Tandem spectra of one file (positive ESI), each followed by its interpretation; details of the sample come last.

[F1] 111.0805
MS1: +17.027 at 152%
(55.055, 40)[C4H7+ (C3H4O lost)] (81.108, 13) (83.050, 16)[C5H7O+ (C2H4 lost)] (93.071, 15)[C7H9+ (H2O lost)] (111.081, 100)[C7H11O+ (precursor)]
What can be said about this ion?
Ion formula C7H11O+; adduct and structure open. Estimated probability 0.92. RT = 367 s Collision energy 30.
Possible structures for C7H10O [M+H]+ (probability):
  4-methylhexa-1,4-dien-3-one, C=CC(=O)C(C)=CC 0.07
  hepta-1,4-dien-3-one, C=CC(=O)C=CCC 0.03
  2-cyclopropyl-1-oxaspiro[2.2]pentane, C1CC1C1OC12CC2 0.03
  other 0.87

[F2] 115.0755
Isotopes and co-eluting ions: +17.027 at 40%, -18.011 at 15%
(55.055, 3) (69.071, 100)[C5H9+ (CH2O2 lost)] (70.066, 8) (73.066, 18)[C4H9O+ (C2H2O lost)] (84.045, 2) (88.076, 6) (97.065, 28)[C6H9O+ (H2O lost)] (115.076, 14)[C6H11O2+ (precursor)]
What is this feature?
Ion formula C6H11O2+; adduct and structure open. Likely class: Lactones. Estimated probability 1.00. RT = 351 s Collision energy 30.

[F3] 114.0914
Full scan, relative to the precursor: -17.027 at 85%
(55.055, 2) (68.050, 2) (69.071, 100)[C5H9+ (CH3NO lost)] (73.066, 16)[C4H9O+ (C2H3N lost)] (79.055, 3) (82.029, 4) (97.065, 29)[C6H9O+ (NH3 lost)] (114.091, 52)[C6H12NO+ (precursor)]
What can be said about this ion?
Ion formula C6H12NO+; adduct and structure open. Estimated probability 1.00. RT = 369 s Collision energy 30.

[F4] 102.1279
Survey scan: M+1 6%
(55.055, 1)[C4H7+ (C2H9N lost)] (56.050, 1) (57.071, 1)[C4H9+ (C2H7N lost)] (58.066, 6)[C3H8N+ (C3H8 lost)] (60.045, 2) (69.900, 2) (72.082, 3)[C4H10N+ (C2H6 lost)] (74.097, 15)[C4H12N+ (C2H4 lost)] (84.045, 1) (85.029, 4) (87.068, 1) (102.129, 100)[C6H16N+ (precursor)]
Identity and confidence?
Ion C6H16N+, likely [M+H]+ of C6H15N; structure open. Likely class: Organonitrogen compounds. Estimated probability 0.96. RT = 360 s Collision energy 30.
Possible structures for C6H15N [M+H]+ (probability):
  Triethylamine, CCN(CC)CC 0.51
  hexylamine, CCCCCCN 0.05
  other 0.44

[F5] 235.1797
(57.071, 3) (86.097, 100)[C5H12N+] (87.101, 2) (97.065, 2) (179.106, 4) (190.122, 3)
Annotation?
Ion C14H23N2O+, likely [M+H]+ of C14H22N2O; structure open. Estimated probability 0.98. RT = 355 s Collision energy 30.

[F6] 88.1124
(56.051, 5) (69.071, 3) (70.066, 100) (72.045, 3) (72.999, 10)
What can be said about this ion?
No annotation. RT = 353 s Collision energy 30.

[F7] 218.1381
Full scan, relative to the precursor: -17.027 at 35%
(75.956, 22) (88.022, 32) (95.085, 26)[C7H11+] (97.065, 29)[C6H9O+] (101.060, 32)[C5H9O2+] (111.044, 62)[C6H7O2+] (113.097, 33)[C7H13O+] (123.080, 37)[C8H11O+ (C2H9NO3 lost)] (137.107, 52) (141.001, 44) (155.106, 52) (165.091, 100)[C10H13O2+ (2 H2O + NH3 lost)] (173.081, 41)[C8H13O4+ (C2H7N lost)] (183.103, 58)[C10H15O3+ (H2O + NH3 lost)] (201.112, 36)
Annotation?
Ion formula C10H20NO4+; adduct and structure open. Estimated probability 0.98. RT = 355 s Collision energy 30.

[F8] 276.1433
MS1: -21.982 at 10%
(57.071, 34)[C4H9+] (58.086, 32) (71.086, 33)[C5H11+] (72.882, 30) (109.066, 41)[C7H9O+] (139.076, 56)[C8H11O2+] (155.071, 51)[C8H11O3+] (181.087, 44)[C10H13O3+ (C2H9NO3 lost)] (195.101, 72)[C11H15O3+ (CH7NO3 lost)] (213.112, 83) (223.098, 43) (235.166, 38) (241.108, 100)[C12H17O5+ (H2O + NH3 lost)]
Which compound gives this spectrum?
Ion C12H22NO6+, likely [M+NH4]+ of C12H18O6; structure open. Estimated probability 0.94. RT = 361 s Collision energy 30.

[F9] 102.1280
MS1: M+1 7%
(55.055, 1)[C4H7+ (C2H9N lost)] (56.050, 1) (57.071, 1)[C4H9+ (C2H7N lost)] (58.066, 6)[C3H8N+ (C3H8 lost)] (60.045, 2) (69.902, 2) (71.050, 1) (72.082, 2)[C4H10N+ (C2H6 lost)] (74.097, 15)[C4H12N+ (C2H4 lost)] (85.029, 5) (87.068, 2) (102.129, 100)[C6H16N+ (precursor)]
Which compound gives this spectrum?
Ion C6H16N+, likely [M+H]+ of C6H15N; structure open. Likely class: Organonitrogen compounds. Estimated probability 0.96. RT = 350 s Collision energy 30.
Possible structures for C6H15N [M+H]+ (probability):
  Triethylamine, CCN(CC)CC 0.51
  hexylamine, CCCCCCN 0.05
  other 0.44

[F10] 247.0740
(55.935, 14) (71.930, 7) (84.045, 20)[C4H6NO+] (84.960, 19) (90.056, 68)[C3H8NO2+] (90.948, 5) (100.076, 5)[C5H10NO+] (109.066, 5)[C7H9O+] (111.043, 8) (112.022, 8)[C5H6NS+] (114.038, 87)[C5H8NS+] (116.107, 4)[C6H14NO+] (118.979, 4)[C3H3O3S+] (127.076, 10)[C7H11O2+] (128.963, 9) (130.032, 100)[C5H8NOS+] (136.990, 5)[C3H5O4S+] (139.076, 5)[C8H11O2+] (140.017, 9)[C6H6NOS+] (157.044, 6)[C6H9N2OS+ (C3H6O3 lost)] (169.087, 8)[C9H13O3+ (H2N2OS lost)] (171.064, 9) (183.077, 17)[C8H11N2O3+ (CH4OS lost)] (185.081, 5) (195.024, 4) (201.068, 39) (229.066, 20)[C9H13N2O3S+ (H2O lost)] (247.076, 39)[C9H15N2O4S+ (precursor)]
Identity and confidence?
Ion formula C9H15N2O4S+; adduct and structure open. Likely class: Carboxylic acids and derivatives. Estimated probability 0.96. RT = 364 s Collision energy 30.

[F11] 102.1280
(55.055, 1)[C4H7+ (C2H9N lost)] (56.050, 1) (57.071, 1)[C4H9+ (C2H7N lost)] (58.066, 7)[C3H8N+ (C3H8 lost)] (60.045, 2) (69.901, 2) (72.082, 2)[C4H10N+ (C2H6 lost)] (74.097, 14)[C4H12N+ (C2H4 lost)] (84.045, 1) (85.029, 4) (87.068, 1) (102.129, 100)[C6H16N+ (precursor)]
What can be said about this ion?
Ion C6H16N+, likely [M+H]+ of C6H15N; structure open. Likely class: Organonitrogen compounds. Estimated probability 0.96. RT = 371 s Collision energy 30.
Possible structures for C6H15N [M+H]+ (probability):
  Triethylamine, CCN(CC)CC 0.51
  hexylamine, CCCCCCN 0.05
  other 0.44

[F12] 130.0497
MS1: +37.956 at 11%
(84.045, 100)[C4H6NO+ (CH2O2 lost)] (84.960, 6) (86.006, 12) (130.050, 26)[C5H8NO3+ (precursor)]
What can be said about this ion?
Ion formula C5H8NO3+; adduct and structure open. Likely class: Carboxylic acids and derivatives. Estimated probability 0.99. RT = 345 s Collision energy 30.
Possible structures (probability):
  glutamic acid, NC(CCC(=O)O)C(=O)O as [M+H-H2O]+ 0.30
  Pyroglutamic acid, O=C1CCC(C(=O)O)N1 as [M+H]+ 0.18
  4-hydroxy-2,3-dihydro-1H-pyrrole-2-carboxylic acid, O=C(O)C1CC(O)=CN1 as [M+H]+ 0.06
  1-formylazetidine-2-carboxylic acid, O=CN1CCC1C(=O)O as [M+H]+ 0.03
  other 0.43

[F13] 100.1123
(55.055, 100)[C4H7+ (C2H7N lost)] (56.050, 27)[C3H6N+ (C3H8 lost)] (58.030, 69) (69.034, 41) (71.050, 9) (72.045, 21) (82.066, 15) (83.086, 98)[C6H11+ (NH3 lost)]
Which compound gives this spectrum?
Ion C6H14N+, likely [M+H]+ of C6H13N; structure open. Estimated probability 0.94. RT = 346 s Collision energy 30.
Possible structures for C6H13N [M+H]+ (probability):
  Cyclohexylamine, NC1CCCCC1 0.27
  other 0.73

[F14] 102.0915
(55.055, 5)[C4H7+ (CH5NO lost)] (56.050, 8)[C3H6N+ (C2H6O lost)] (57.071, 11)[C4H9+ (CH3NO lost)] (58.066, 49)[C3H8N+ (C2H4O lost)] (60.045, 8)[C2H6NO+ (C3H6 lost)] (72.082, 17)[C4H10N+ (CH2O lost)] (74.097, 100)[C4H12N+ (CO lost)] (75.056, 7) (84.045, 4) (85.029, 33) (87.068, 13)
What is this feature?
Ion formula C5H12NO+; adduct and structure open. Estimated probability 0.93. RT = 366 s Collision energy 30.

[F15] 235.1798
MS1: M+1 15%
(57.071, 3) (58.066, 2) (86.097, 100)[C5H12N+] (87.101, 2) (97.065, 2) (111.044, 2) (171.103, 2) (179.106, 3) (190.122, 3) (199.098, 2)
Best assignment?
Ion C14H23N2O+, likely [M+H]+ of C14H22N2O; structure open. Estimated probability 0.98. RT = 366 s Collision energy 30.

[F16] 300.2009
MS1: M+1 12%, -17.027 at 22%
(70.066, 5) (89.060, 100)[C4H9O2+ (piece *CCOCCO)] (90.064, 3) (133.086, 67)[C6H13O3+ (piece *CCOCCOCCO)] (134.090, 2) (177.113, 18) (239.149, 3) (283.177, 15)
What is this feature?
Best structure, with high confidence: Hexaethylene glycol, OCCOCCOCCOCCOCCOCCO (C12H26O7, [M+NH4]+). Likely class: Organooxygen compounds. Estimated probability 0.94. RT = 364 s Collision energy 30.
Possible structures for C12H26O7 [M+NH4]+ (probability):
  Hexaethylene glycol, OCCOCCOCCOCCOCCOCCO 0.94
  other 0.06

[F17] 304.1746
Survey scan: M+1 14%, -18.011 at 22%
(71.039, 27) (86.097, 23) (101.060, 46)[C5H9O2+] (103.040, 51)[C4H7O3+] (111.118, 76)[C8H15+] (121.101, 40)[C9H13+] (123.082, 32)[C8H11O+] (125.059, 31)[C7H9O2+] (127.076, 100)[C7H11O2+] (139.111, 39)[C9H15O+] (165.091, 48)[C10H13O2+] (167.107, 40)[C10H15O2+] (169.085, 65) (181.087, 22) (183.103, 23)[C10H15O3+] (185.117, 44) (251.129, 52)[C14H19O4+ (2 H2O + NH3 lost)] (263.110, 23)
Best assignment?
Ion formula C14H26NO6+; adduct and structure open. Estimated probability 0.99. RT = 366 s Collision energy 30.

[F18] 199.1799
(54.979, 2) (57.071, 3) (58.066, 20)[C3H8N+] (69.071, 8)[C5H9+] (71.050, 5)[C4H7O+] (72.045, 10)[C3H6NO+] (74.097, 100)[C4H12N+] (75.100, 2) (81.071, 6)[C6H9+] (83.086, 8)[C6H11+] (85.066, 5)[C5H9O+] (93.071, 3) (95.086, 4)[C7H11+] (97.065, 7)[C6H9O+] (100.076, 31)[C5H10NO+ (C6H13N lost)] (106.964, 10) (107.086, 5)[C8H11+ (C3H12N2O lost)] (109.101, 2) (111.118, 6)[C8H15+ (C3H8N2O lost)] (117.103, 3) (121.101, 4) (123.118, 8)[C9H15+ (C2H8N2O lost)] (135.080, 4) (137.096, 3) (139.076, 9) (140.144, 4)[C9H18N+ (C2H5NO lost)] (152.970, 5) (153.092, 5) (154.087, 3) (163.148, 4) (167.070, 3) (180.175, 6) (181.087, 4) (182.190, 5) (193.226, 3) (199.180, 68)[C11H23N2O+ (precursor)]
Identity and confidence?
Ion C11H23N2O+, likely [M+H]+ of C11H22N2O; structure open. Likely class: Organic carbonic acids and derivatives. Estimated probability 0.92. RT = 349 s Collision energy 30.
Possible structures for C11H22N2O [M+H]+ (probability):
  3-cyclohexyl-1,1-diethylurea, CCN(CC)C(=O)NC1CCCCC1 0.16
  other 0.84

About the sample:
Organism or sample type: Homo sapiens
MS platform: Agilent 6545 QTOF
Genotype: control (empty vector)
Extract: 80% methanol
Strain: MDA-MB-231
Material: breast cancer cells
Sample: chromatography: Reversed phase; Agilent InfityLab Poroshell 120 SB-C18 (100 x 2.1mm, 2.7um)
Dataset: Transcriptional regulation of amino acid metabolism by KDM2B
